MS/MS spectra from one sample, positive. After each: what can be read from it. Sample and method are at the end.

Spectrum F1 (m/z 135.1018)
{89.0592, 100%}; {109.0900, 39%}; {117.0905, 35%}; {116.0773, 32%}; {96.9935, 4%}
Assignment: Ion C6H15O3+, likely [M+H]+ of C6H14O3; structure open. Class: Organooxygen compounds. Eluted at 1.1 min.
Fragment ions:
- 89.0592 C4H9O2+ (loss of C2H6O)
- 117.0905 C6H13O2+ (loss of H2O)
Candidates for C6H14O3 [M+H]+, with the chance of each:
- 2-(2-Ethoxyethoxy)ethanol, CCOCCOCCO 25%
- other 75%

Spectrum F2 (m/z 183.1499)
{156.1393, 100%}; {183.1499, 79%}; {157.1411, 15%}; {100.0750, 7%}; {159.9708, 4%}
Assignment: Ion C10H19N2O+, likely [M+H]+ of C10H18N2O; structure open. Eluted at 3.4 min.
Fragment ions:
- 100.0750 C5H10NO+ (loss of C5H9N)
- 156.1393 C9H18NO+ (loss of HCN)
- 183.1499 C10H19N2O+ precursor

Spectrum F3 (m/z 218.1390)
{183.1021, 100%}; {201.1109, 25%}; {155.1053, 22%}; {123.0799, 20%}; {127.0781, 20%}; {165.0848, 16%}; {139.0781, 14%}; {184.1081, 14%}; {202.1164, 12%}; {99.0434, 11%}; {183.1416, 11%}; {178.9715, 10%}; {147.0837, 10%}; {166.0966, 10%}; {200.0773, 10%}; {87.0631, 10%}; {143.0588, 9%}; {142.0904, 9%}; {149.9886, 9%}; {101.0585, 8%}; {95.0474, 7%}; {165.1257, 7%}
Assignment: The ion is C10H20NO4+. Eluted at 2.1 min.
Fragment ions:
- 99.0434 C5H7O2+
- 101.0585 C5H9O2+
- 123.0799 C8H11O+ (loss of C2H9NO3)
- 155.1053 C9H15O2+ (loss of CH5NO2)
- 183.1021 C10H15O3+ (loss of H2O + NH3)
- 201.1109 C10H17O4+ (loss of NH3)

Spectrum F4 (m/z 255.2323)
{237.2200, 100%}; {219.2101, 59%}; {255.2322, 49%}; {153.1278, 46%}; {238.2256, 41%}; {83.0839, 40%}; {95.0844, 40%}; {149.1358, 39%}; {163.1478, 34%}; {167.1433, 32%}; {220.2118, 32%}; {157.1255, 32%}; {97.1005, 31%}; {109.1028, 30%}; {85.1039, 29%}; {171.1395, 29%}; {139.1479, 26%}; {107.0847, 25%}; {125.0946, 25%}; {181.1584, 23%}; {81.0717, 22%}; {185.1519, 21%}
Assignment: The ion is C16H31O2+. Eluted at 7.4 min.
Fragment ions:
- 95.0844 C7H11+
- 97.1005 C7H13+
- 107.0847 C8H11+
- 125.0946 C8H13O+
- 139.1479 C10H19+
- 153.1278 C10H17O+
- 167.1433 C11H19O+ (loss of C5H12O)
- 181.1584 C12H21O+ (loss of C4H10O)
- 185.1519 C11H21O2+ (loss of C5H10)
- 219.2101 C16H27+ (loss of 2 H2O)
- 237.2200 C16H29O+ (loss of H2O)
- 255.2322 C16H31O2+ precursor

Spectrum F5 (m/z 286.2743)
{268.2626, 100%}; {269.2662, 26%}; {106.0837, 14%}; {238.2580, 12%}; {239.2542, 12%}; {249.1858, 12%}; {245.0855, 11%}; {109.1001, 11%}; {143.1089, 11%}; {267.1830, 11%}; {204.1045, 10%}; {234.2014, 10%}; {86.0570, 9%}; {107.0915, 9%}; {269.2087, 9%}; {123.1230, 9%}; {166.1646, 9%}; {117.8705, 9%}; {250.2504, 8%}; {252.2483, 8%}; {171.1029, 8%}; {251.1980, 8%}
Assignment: The ion is C17H36NO2+. Eluted at 5.3 min.
Fragment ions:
- 109.1001 C8H13+
- 250.2504 C17H32N+ (loss of 2 H2O)
- 268.2626 C17H34NO+ (loss of H2O)

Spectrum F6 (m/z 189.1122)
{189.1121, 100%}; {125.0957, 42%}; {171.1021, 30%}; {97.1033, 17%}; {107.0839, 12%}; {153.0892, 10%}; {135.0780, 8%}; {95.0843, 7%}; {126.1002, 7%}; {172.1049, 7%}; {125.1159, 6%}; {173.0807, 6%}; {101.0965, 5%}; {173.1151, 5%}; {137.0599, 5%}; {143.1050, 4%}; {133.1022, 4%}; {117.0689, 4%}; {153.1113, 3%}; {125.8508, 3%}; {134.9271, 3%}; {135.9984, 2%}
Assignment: Ion C9H17O4+, likely [M+H]+ of C9H16O4; structure open. Eluted at 3.2 min.
Fragment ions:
- 95.0843 C7H11+ (loss of C2H6O4)
- 101.0965 C6H13O+ (loss of C3H4O3)
- 117.0689 C9H9+ (loss of H8O4)
- 125.0957 C8H13O+ (loss of CH2O2 + H2O)
- 137.0599 C8H9O2+ (loss of CH8O2)
- 143.1050 C8H15O2+ (loss of CH2O2)
- 171.1021 C9H15O3+ (loss of H2O)
- 173.0807 C8H13O4+ (loss of CH4)
- 189.1121 C9H17O4+ precursor
Candidates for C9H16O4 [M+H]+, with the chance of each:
- Azelaic acid, O=C(O)CCCCCCCC(=O)O 38%
- other 62%

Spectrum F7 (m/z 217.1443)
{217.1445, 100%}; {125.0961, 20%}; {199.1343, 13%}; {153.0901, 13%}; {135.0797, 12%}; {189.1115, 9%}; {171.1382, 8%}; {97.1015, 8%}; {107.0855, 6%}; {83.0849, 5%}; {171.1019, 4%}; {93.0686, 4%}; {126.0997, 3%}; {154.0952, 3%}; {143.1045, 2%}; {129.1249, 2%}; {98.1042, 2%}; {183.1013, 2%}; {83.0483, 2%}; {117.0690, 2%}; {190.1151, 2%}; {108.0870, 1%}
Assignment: The ion is C11H21O4+. Eluted at 4.4 min.
Fragment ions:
- 83.0483 C5H7O+
- 83.0849 C6H11+
- 93.0686 C7H9+
- 97.1015 C7H13+
- 107.0855 C8H11+
- 117.0690 C9H9+
- 125.0961 C8H13O+ (loss of C3H8O3)
- 135.0797 C9H11O+ (loss of C2H10O3)
- 153.0901 C9H13O2+ (loss of C2H8O2)
- 171.1019 C9H15O3+ (loss of C2H6O)
- 171.1382 C10H19O2+ (loss of CH2O2)
- 183.1013 C10H15O3+ (loss of CH6O)
- 189.1115 C9H17O4+ (loss of C2H4)
- 199.1343 C11H19O3+ (loss of H2O)
- 217.1445 C11H21O4+ precursor

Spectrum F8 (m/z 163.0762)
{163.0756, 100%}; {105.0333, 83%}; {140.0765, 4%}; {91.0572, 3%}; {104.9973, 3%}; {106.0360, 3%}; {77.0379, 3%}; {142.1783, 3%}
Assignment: The ion is C10H11O2+. May be an in-source fragment. Eluted at 6.3 min.
Fragment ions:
- 105.0333 C7H5O+ (loss of C3H6O)
- 163.0756 C10H11O2+ precursor

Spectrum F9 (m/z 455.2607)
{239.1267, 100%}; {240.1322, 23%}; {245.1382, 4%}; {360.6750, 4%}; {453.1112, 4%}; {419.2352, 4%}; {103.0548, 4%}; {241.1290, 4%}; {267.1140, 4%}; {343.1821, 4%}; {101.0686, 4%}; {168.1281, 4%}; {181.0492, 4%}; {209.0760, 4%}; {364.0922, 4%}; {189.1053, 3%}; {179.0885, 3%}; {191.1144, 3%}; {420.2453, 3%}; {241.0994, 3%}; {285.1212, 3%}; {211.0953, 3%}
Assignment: Ion C22H40NaO8+, likely [2M+Na]+ of C11H20O4; structure open. This ion alone may not settle the call. Eluted at 4.4 min.
Fragment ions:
- 245.1382 C12H21O5+

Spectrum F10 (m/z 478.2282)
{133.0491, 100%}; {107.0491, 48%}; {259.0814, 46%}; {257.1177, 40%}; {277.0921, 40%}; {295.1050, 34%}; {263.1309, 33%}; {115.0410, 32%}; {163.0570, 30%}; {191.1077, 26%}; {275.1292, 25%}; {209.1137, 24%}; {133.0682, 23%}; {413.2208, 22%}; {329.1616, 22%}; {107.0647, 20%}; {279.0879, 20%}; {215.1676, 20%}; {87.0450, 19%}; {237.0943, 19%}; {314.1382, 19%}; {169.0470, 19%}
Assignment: The ion is C21H36NO11+. Eluted at 2.6 min.
Fragment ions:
- 87.0450 C4H7O2+
- 107.0491 C7H7O+
- 133.0491 C5H9O4+
- 191.1077 C12H15O2+
- 257.1177 C16H17O3+
- 259.0814 C11H15O7+
- 277.0921 C11H17O8+
- 314.1382 C18H20NO4+

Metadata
Organism: Homo sapiens
MS platform: maXis
Study design: Skin swabs from healthy volunteers were collected weekly over 9 weeks while beauty product use was stopped, then a set of common products was applied, then normal routines resumed. The study asks how personal care products change skin chemistry and how long their ingredients persist.
Method: C18 positive ESI, maXis Q-TOF
Clinical group: healthy
Treatment: personal products resumed
Material: skin swab, Face
Time: week 8
Study: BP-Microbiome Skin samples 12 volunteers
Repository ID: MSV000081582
